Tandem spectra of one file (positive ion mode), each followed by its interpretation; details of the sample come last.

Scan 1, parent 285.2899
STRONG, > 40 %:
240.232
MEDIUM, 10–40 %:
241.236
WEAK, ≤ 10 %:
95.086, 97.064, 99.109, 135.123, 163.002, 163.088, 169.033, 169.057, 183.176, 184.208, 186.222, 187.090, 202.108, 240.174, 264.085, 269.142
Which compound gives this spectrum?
Ion C17H37N2O+, likely [M+H]+ of C17H36N2O; structure open. Estimated probability 0.97. RT 284 s.
Possible structures for C17H36N2O [M+H]+ (probability): N-[3-(Dimethylamino)propyl]dodecanamide, CCCCCCCCCCCC(=O)NCCCN(C)C (0.09); N-[2-(dimethylamino)ethyl]tridecanamide, CCCCCCCCCCCCC(=O)NCCN(C)C (0.04); not listed (0.87)

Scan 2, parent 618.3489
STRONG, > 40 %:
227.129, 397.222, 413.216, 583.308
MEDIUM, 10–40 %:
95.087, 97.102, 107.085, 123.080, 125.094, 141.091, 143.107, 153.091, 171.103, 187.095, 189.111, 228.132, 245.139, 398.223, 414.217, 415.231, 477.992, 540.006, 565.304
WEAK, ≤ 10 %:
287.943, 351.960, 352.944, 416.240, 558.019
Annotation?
Ion C30H52NO12+, likely [M+NH4]+ of C30H48O12; structure open. Estimated probability 0.90. RT 306 s.

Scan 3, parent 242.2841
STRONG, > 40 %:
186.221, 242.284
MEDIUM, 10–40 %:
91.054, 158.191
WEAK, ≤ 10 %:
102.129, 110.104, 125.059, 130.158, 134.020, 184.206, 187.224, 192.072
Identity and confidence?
Fragment formulas: 186.221 C12H28N+, 158.191 C10H24N+, 102.129 C6H16N+. Ion formula C16H36N+; adduct and structure open. Likely class: Organonitrogen compounds. Estimated probability 1.00. RT 307 s.

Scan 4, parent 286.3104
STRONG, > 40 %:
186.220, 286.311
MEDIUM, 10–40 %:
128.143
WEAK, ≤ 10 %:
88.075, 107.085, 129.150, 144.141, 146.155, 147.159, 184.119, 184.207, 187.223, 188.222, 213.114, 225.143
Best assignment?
Main product ions: 186.220 C12H28N+, 184.207 C12H26N+, 146.155 C8H20NO+, 128.143 C8H18N+. Ion formula C18H40NO+; adduct and structure open. Estimated probability 1.00. RT 311 s.
Possible structures for C18H40NO [M]+ (probability): decyl-(6-hydroxyhexyl)-dimethylazanium, CCCCCCCCCC[N+](C)(C)CCCCCCO (0.13); not listed (0.87)

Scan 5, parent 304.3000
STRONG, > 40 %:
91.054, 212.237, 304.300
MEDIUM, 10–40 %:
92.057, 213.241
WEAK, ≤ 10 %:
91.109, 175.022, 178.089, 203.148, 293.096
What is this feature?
Peaks explained: 212.237 C14H30N+, 91.054 C7H7+. [M]+ of C21H38N: Benzododecinium, CCCCCCCCCCCC[N+](C)(C)Cc1ccccc1, or an isomer much like it. Likely class: Benzene and substituted derivatives. Estimated probability 0.95. RT 345 s.
Possible structures for C21H38N [M]+ (probability): Benzododecinium, CCCCCCCCCCCC[N+](C)(C)Cc1ccccc1 (0.95); not listed (0.05)

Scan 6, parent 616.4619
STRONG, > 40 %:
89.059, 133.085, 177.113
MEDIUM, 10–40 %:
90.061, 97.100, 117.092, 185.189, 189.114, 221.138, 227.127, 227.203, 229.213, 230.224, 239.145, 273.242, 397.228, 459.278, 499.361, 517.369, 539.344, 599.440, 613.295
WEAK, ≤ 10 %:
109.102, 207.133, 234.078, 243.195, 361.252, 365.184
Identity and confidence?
Assigned ions: 177.113 C8H17O4+, 133.085 C6H13O3+, 89.059 C4H9O2+. Ion C30H66NO11+, likely [M+NH4]+ of C30H62O11; structure open. Estimated probability 0.99. RT 353 s.
Possible structures for C30H62O11 [M+NH4]+ (probability): CCCCCCCCCCOCCOCCOCCOCCOCCOCCOCCOCCOCCOCCO (0.43); CCCCCCCCCCC(O)COCCOCCOCCOCCOCCOCCOCCOCCOCCO (0.06); not listed (0.51)

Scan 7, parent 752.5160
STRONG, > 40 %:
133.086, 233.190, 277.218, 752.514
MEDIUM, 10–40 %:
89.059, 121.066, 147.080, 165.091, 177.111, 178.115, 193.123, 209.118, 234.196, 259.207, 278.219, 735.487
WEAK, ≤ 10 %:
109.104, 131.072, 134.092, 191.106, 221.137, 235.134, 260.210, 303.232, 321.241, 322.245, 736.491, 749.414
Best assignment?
Assigned ions: 735.487 C38H71O13+, 277.218 C18H29O2+, 233.190 C16H25O+, 177.111 C8H17O4+, 165.091 C10H13O2+, 133.086 C6H13O3+. Ion C38H74NO13+, likely [M+NH4]+ of C38H70O13; structure open. Estimated probability 0.97. RT 359 s.
Possible structures for C38H70O13 [M+NH4]+ (probability): CC(C)(C)CC(C)(C)c1ccc(OCCOCCOCCOCCOCCOCCOCCOCCOCCOCCOCCOCCO)cc1 (0.48); CCCCCCCCc1ccc(OCCOCCOCCOCCOCCOCCOCCOCCOCCOCCOCCOCCO)cc1 (0.12); not listed (0.40)

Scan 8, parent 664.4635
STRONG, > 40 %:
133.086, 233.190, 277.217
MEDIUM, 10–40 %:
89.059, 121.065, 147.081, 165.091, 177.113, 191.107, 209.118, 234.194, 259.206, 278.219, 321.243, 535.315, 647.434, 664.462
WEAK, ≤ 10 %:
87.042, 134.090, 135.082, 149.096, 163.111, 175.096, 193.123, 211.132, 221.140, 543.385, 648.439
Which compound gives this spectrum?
Fragment formulas: 647.434 C34H63O11+, 277.217 C18H29O2+, 233.190 C16H25O+, 133.086 C6H13O3+. Ion C34H66NO11+, likely [M+NH4]+ of C34H62O11; structure open. Estimated probability 0.94. RT 360 s.
Possible structures for C34H62O11 [M+NH4]+ (probability): Oxtoxynol-10, CC(C)(C)CC(C)(C)c1ccc(OCCOCCOCCOCCOCCOCCOCCOCCOCCOCCO)cc1 (0.47); CCCCCCCCc1ccc(OCCOCCOCCOCCOCCOCCOCCOCCOCCOCCO)cc1 (0.09); CCCCCC(C)(C)c1ccc(OCCOCCOCCOCCOCCOCCOCCOCCOCCOCCO)cc1 (0.03); not listed (0.41)

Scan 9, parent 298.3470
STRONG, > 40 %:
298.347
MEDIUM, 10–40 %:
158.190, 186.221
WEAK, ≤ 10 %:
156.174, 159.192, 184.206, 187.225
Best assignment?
Peaks explained: 186.221 C12H28N+, 158.190 C10H24N+, 156.174 C10H22N+. Ion formula C20H44N+; adduct and structure open. Likely class: Organonitrogen compounds. Estimated probability 1.00. RT 365 s.

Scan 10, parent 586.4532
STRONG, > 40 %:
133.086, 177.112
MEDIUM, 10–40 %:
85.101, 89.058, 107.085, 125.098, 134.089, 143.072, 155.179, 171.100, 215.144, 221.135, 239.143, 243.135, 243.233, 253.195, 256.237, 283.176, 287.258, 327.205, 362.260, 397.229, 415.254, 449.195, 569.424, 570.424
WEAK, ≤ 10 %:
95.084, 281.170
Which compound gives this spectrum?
Fragments: 177.112 C8H17O4+, 133.086 C6H13O3+. Ion C29H64NO10+, likely [M+NH4]+ of C29H60O10; structure open. Likely class: Organooxygen compounds. Estimated probability 0.99. RT 372 s.
Possible structures for C29H60O10 [M+NH4]+ (probability): CCCCCCCCCCCOCCOCCOCCOCCOCCOCCOCCOCCOCCO (0.42); CCC(C)CCCCCCCOCCOCCOCCOCCOCCOCCOCCOCCOCCO (in silico) (0.03); not listed (0.55)

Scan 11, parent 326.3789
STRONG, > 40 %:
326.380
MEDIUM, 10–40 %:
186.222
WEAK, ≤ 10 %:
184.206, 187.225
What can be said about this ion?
Assigned ions: 186.222 C12H28N+, 184.206 C12H26N+. [M]+ of C22H48N: Didecyl-dimethylammonium, CCCCCCCCCC[N+](C)(C)CCCCCCCCCC, or an isomer much like it. Likely class: Organonitrogen compounds. Estimated probability 0.96. RT 384 s.
Possible structures for C22H48N [M]+ (probability): Didecyl-dimethylammonium, CCCCCCCCCC[N+](C)(C)CCCCCCCCCC (0.96); not listed (0.04)

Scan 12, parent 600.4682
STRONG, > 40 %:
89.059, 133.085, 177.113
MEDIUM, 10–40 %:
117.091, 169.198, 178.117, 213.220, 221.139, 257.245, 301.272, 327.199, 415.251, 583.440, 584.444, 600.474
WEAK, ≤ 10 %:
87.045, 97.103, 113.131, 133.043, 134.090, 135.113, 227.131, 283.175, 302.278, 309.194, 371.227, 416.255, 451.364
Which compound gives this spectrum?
[M+NH4]+ of C30H62O10. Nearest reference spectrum Polidocanol, CCCCCCCCCCCCOCCOCCOCCOCCOCCOCCOCCOCCOCCO; the fit is partial, so an isomer is as likely. The spectrum does not place double bonds or branches. Compound class: Organic oxygen compounds / Organooxygen compounds. RT 392 s.

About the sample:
Sample origin: Homo sapiens
Mass spectrometer: maXis
Side: Right
Clinical group: transplant recipients, chronic illness
Time: clinic visit
Material: hand skin swab
Extract: methanol 100%
Method: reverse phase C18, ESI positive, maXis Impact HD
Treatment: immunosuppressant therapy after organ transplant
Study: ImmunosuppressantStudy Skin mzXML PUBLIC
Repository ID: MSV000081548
